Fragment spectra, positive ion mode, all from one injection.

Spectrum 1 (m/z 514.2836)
    126.023;21 = C2H8NO3S+
    149.100;4
    175.115;5 = C9H19OS+
    183.115;7 = C14H15+
    187.099;5
    199.147;12 = C15H19+
    208.063;37 = C7H14NO4S+
    209.133;15
    210.114;4
    211.149;23
    212.156;6
    213.165;4
    225.126;4
    225.158;5
    227.143;17 = C16H19O+
    235.145;9
    237.163;5 = C18H21+
    241.160;7
    253.162;18
    254.155;4
    261.168;6
    267.170;7
    279.181;9 = C13H27O6+
    307.247;5
    317.223;17 = C24H29+
    335.130;4
    335.235;100 = C24H31O+
    336.236;25
    337.234;6 = C20H33O4+
    353.248;25
    354.241;4 = C23H32NO2+
    355.254;5
    460.242;16
    461.254;7 = C23H41O7S+ loss of C3H3N
    478.257;10 = C26H40NO5S+ loss of 2 H2O
    496.273;4 = C26H42NO6S+ loss of H2O
ID: C26H44NO7S+; most likely C26H43NO7S as [M+H]+. No structure assigned. Likely class: Steroids and steroid derivatives. Estimated probability 0.92. tR 243 s.
Structure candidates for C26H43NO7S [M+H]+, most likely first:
  7-oxo-taurodeoxycholate, CC(CCC(=O)NCCS(=O)(=O)O)C1CCC2C3C(=O)CC4CC(O)CCC4(C)C3CC(O)C12C: 0.49
  CC(CCC(=O)NCCS(=O)(=O)O)C1CCC23C4C(CC(O)C12C)C1(C)CCC(O)CC1CC43O: 0.03
  something else: 0.48

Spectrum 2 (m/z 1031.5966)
    208.064;13 = C7H14NO4S+
    337.252;17
    338.253;4
    462.265;100
    463.269;31
    464.265;8
    480.278;19
    481.282;5
    498.287;27
    499.288;8
    500.287;3
    516.299;42
    517.302;14
    518.299;3
    1031.598;2 = C52H91N2O14S2+ (precursor)
ID: The ion is C52H91N2O14S2+. Likely class: Steroids and steroid derivatives. Estimated probability 1.00. tR 260 s.
Structure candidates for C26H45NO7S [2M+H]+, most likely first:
  Taurocholic acid, CC(CCC(=O)NCCS(=O)(=O)O)C1CCC2C3C(O)CC4CC(O)CCC4(C)C3CC(O)C12C: 0.30
  CC1CC(O)CC2CC(O)C3C(CC(O)C4(C)C(C(C)CCC(=O)NCCS(=O)(=O)O)CCC34)C12: 0.03
  something else: 0.67

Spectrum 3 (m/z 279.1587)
    95.054;5
    105.036;5
    105.065;11
    109.107;9
    117.071;6 = C9H9+
    141.060;6
    149.024;100 = C8H5O3+
    150.031;15
    151.038;6
    164.995;5
    179.078;4
    189.980;5
    191.972;4
    192.086;4
    233.104;5
ID: C16H23O4+; most likely C16H22O4 as [M+H]+. No structure assigned. Likely class: Benzene and substituted derivatives. Estimated probability 0.91. tR 270 s.
Structure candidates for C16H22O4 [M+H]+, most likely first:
  Dibutyl phthalate, CCCCOC(=O)c1ccccc1C(=O)OCCCC: 0.10
  Diisobutyl phthalate, CC(C)COC(=O)c1ccccc1C(=O)OCC(C)C: 0.06
  Octyl hydrogen phthalate, CCCCCCCCOC(=O)c1ccccc1C(=O)O: 0.03
  something else: 0.81

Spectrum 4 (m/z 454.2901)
    95.088;4
    97.103;2
    98.986;5
    109.106;3
    155.011;3
    173.021;2
    216.068;2
    239.233;4
    282.278;19 = C18H36NO+
    283.285;2
    313.271;100 = C19H37O3+
    314.276;23
    315.268;2
ID: lysophosphatidylethanolamine; LPE 16:0; C21H44NO7P; [M+H]+. tR 350 s.

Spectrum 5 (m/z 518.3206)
    104.108;42 = C5H14NO+
    146.982;29
    184.068;6
    313.203;2
    313.271;34 = C19H37O3+
    314.278;8
    415.224;6
    459.246;100 = C21H41NaO7P+ loss of C3H9N
    460.252;19
    461.257;4
    518.320;8 = C24H50NNaO7P+ (precursor)
ID: Level 3: C24H50NO7P | [M+Na]+ | LPC 16:0 or isomer. Compound class: lysophosphatidylcholine. tR 353 s.

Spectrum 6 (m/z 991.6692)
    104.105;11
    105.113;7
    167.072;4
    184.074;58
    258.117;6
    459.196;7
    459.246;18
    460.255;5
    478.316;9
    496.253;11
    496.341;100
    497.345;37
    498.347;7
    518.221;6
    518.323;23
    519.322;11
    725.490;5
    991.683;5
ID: The ion is C48H101N2O14P2+. Likely class: Glycerophospholipids. Estimated probability 0.98. tR 354 s.

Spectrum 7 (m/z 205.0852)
    111.043;4
    121.030;25 = C7H5O2+ loss of C5H8O
    148.972;6
    149.022;100 = C8H5O3+ loss of C4H8
    150.028;17
    167.035;4
    184.991;4
    191.120;3
ID: The ion is C12H13O3+. Estimated probability 0.99. tR 379 s.
Structure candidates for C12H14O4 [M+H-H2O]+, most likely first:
  Monobutyl phthalate, CCCCOC(=O)c1ccccc1C(=O)O: 0.41
  something else: 0.59

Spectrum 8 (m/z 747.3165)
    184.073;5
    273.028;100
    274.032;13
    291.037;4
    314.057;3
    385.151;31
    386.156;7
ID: The ion is C40H54NaO8P2+. Likely class: Organic phosphoric acids and derivatives. Estimated probability 0.98. tR 416 s.
Structure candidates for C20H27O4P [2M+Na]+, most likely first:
  2-Ethylhexyl diphenyl phosphate, CCCCC(CC)COP(=O)(Oc1ccccc1)Oc1ccccc1: 0.30
  octyl diphenyl phosphate, CCCCCCCCOP(=O)(Oc1ccccc1)Oc1ccccc1: 0.04
  something else: 0.66

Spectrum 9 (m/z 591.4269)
    107.049;6 = C7H7O+
    125.098;4
    142.085;4
    147.119;4
    157.109;5
    177.162;4
    197.043;3
    213.150;4
    253.192;3
    265.100;4
    267.109;5
    267.161;3
    303.268;4
    327.264;3
    393.352;3
    411.359;100 = C29H47O+
    412.247;3
    412.365;34
    413.368;6
    429.367;5
    509.237;3
    589.353;12
    589.435;25
    591.434;5
ID: C35H59O7+; most likely C35H58O7 as [M+H]+. No structure assigned. Estimated probability 0.91. tR 427 s.
Structure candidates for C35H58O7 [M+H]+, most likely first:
  CCC(CCC(C)C1CCC2C3C(=O)C=C4CC(OC5OC(CO)C(O)C(O)C5O)CCC4(C)C3CCC12C)C(C)C: 0.47
  something else: 0.53

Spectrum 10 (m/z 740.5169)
    95.088;8
    109.101;5 = C8H13+
    123.117;5 = C9H15+
    133.098;6
    135.116;4
    149.122;4
    151.149;5 = C11H19+
    163.110;6
    164.013;7
    165.152;5
    175.144;5
    184.074;100
    185.074;8
    186.078;6
    201.113;4
    203.163;5 = C11H23O3+
    207.104;4
    230.005;4
    263.194;4
    263.232;4
    265.233;6
    287.237;4 = C20H31O+
    306.275;4
    313.272;23 = C19H37O3+
    314.266;4 = C18H36NO3+
    330.282;5 = C22H36NO+
    385.171;5
    418.238;4 = C20H37NO6P+
    556.481;4 = C33H67NO3P+
    597.497;7 = C36H70O4P+
    599.497;35
    600.505;13
    601.422;4 = C33H62O7P+
    601.526;26
    602.520;4
    738.527;5
ID: The ion is C41H75NO8P+. Likely class: Glycerophospholipids. Estimated probability 0.95. tR 466 s.

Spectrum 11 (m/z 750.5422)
    95.054;3
    95.088;3
    107.087;3
    109.107;3
    121.099;3
    127.148;4
    131.091;4
    133.103;3
    147.117;4
    149.101;4
    155.185;5
    157.101;5 = C12H13+
    169.201;3
    171.122;3
    173.130;3
    175.141;3
    184.074;100
    185.074;11
    225.260;4
    281.282;6 = C19H37O+
    282.284;4
    299.295;4
    354.275;20 = C17H41NO4P+
    355.270;4
    361.272;8 = C23H37O3+
    385.237;5
    385.271;3
    397.276;5
    440.316;3
    463.219;3
    606.498;3
    607.566;4
    609.521;93
    610.522;41
    611.535;8
    747.496;3
ID: The ion is C43H77NO7P+. Likely class: Glycerophospholipids. Estimated probability 0.99. tR 468 s.

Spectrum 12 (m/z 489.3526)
    99.047;4
    139.109;4 = C7H16NaO+
    158.947;4
    179.126;4
    180.102;5
    233.113;100 = C12H18NaO3+
    234.118;20
    235.138;7
    447.311;4
    487.296;5
    487.350;5
    489.355;13
ID: C28H50NaO5+; most likely C28H50O5 as [M+Na]+. No structure assigned. Estimated probability 0.95. tR 492 s.

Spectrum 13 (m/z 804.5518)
    146.983;69
    164.993;4
    184.074;71
    185.075;2
    203.178;3
    239.237;2
    313.273;10 = C19H37O3+
    314.276;2
    441.237;2
    489.235;7 = C25H39NaO6P+
    599.501;18
    600.507;8
    621.484;100
    622.487;43
    623.492;9
    625.512;4
    745.478;51 = C41H71NaO8P+ loss of C3H9N
    746.480;22
    747.491;6 = C41H73NaO8P+ loss of C3H7N
    749.516;2
    804.552;45 = C44H80NNaO8P+ (precursor)
ID: The ion is C44H80NNaO8P+. Likely class: Glycerophospholipids. Estimated probability 0.98. tR 506 s.

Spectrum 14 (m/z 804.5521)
    125.001;2
    146.983;50
    164.995;2
    184.074;100
    185.079;4
    203.174;2
    239.239;2
    313.273;9 = C19H37O3+
    441.239;2
    489.238;3
    599.505;13
    600.507;4
    621.482;58
    622.490;25
    623.459;5
    623.492;4
    625.514;4
    745.483;30 = C41H71NaO8P+ loss of C3H9N
    746.481;15
    749.501;4
    801.548;3
    802.550;3
    802.586;3
    804.555;28 = C44H80NNaO8P+ (precursor)
ID: The ion is C44H80NNaO8P+. Likely class: Glycerophospholipids. Estimated probability 0.98. tR 532 s.

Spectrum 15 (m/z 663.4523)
    307.106;2
    383.089;2
    383.138;11 = C22H24O4P+
    384.143;2
    439.203;38 = C26H32O4P+
    440.207;10
    441.201;2
    495.263;100 = C30H40O4P+
    496.156;3
    496.267;21
    497.270;4
    551.326;54 = C34H48O4P+
    552.326;17
    553.320;3
    607.390;20 = C38H56O4P+ loss of C4H8
    608.387;8
    663.446;6 = C42H64O4P+ (precursor)
ID: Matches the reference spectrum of Tris(2,4-di-tert-butylphenyl)phosphate. Formula C42H63O4P, ion [M+H]+, structure CC(C)(C)c1ccc(OP(=O)(Oc2ccc(C(C)(C)C)cc2C(C)(C)C)Oc2ccc(C(C)(C)C)cc2C(C)(C)C)c(C(C)(C)C)c1. Class: Organic acids and derivatives > Organic phosphoric acids and derivatives. tR 585 s.

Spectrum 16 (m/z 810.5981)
    146.982;30 = C2H5NaO4P+
    184.073;100
    185.077;7
    200.958;2
    207.997;11 = C3H8NNaO6P+
    226.950;4
    603.537;2
    605.540;7
    607.543;2
    625.523;4
    627.534;6
    628.529;6 = C38H71NNaO4+
    749.494;3
    750.522;2
    751.527;4
    752.494;2
    752.534;3
    808.585;5
    810.606;6 = C44H86NNaO8P+ (precursor)
ID: The ion is C44H86NNaO8P+. Likely class: Glycerophospholipids. Estimated probability 0.95. tR 739 s.

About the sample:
Source given for the study: animalia
Acquired on: maXis
Preparation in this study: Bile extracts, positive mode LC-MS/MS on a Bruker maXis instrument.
Method: positive mode LC-MS/MS, maXis
Material: bile
Dataset: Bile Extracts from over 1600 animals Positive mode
